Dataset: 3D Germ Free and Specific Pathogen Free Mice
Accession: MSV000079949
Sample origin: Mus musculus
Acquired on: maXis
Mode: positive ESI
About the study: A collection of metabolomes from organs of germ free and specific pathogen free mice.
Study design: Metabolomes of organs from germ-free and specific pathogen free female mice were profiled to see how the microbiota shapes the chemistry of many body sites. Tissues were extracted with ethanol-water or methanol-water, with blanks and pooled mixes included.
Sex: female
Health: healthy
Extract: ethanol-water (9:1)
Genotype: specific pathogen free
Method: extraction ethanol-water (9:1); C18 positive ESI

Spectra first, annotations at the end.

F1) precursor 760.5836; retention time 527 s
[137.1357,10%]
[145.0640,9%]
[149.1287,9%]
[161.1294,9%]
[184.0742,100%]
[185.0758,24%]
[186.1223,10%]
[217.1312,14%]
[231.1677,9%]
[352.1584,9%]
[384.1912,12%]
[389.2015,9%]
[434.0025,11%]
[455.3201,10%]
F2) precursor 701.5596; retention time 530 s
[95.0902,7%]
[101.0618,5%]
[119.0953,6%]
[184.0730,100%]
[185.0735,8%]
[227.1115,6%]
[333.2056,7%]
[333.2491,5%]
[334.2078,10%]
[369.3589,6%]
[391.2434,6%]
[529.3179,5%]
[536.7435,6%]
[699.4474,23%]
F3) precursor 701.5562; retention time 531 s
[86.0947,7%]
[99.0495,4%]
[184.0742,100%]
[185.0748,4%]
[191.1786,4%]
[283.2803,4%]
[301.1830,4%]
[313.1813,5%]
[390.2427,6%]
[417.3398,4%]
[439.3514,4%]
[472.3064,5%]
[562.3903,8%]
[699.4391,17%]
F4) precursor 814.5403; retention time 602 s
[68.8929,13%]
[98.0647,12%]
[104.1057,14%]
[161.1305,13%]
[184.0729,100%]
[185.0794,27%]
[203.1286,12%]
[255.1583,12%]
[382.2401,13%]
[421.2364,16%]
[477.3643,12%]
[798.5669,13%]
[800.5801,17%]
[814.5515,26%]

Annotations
F1 (760.5836): Fragments are those of a phosphatidylcholine. Mass fits PC 34:1, C42H82NO8P, as [M+H]+.
Peak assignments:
  145.0640: C10H9O+
F2 (701.5596): Fragments are those of a sphingomyelin. Mass fits SM 34:2;O2, C39H77N2O6P, as [M+H]+.
F3 (701.5562): SM 34:2;O2, C39H77N2O6P, [M+H]+; sphingomyelin by its class-specific fragments. Sum composition; the individual chains are not resolved.
Peak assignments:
  390.2427: C19H37NO5P+
  191.1786: C14H23+
F4 (814.5403): Formula only (level 4): ion C47H77NO8P+; adduct uncertain.
Peak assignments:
  255.1583: C14H23O4+
  203.1286: C10H19O4+
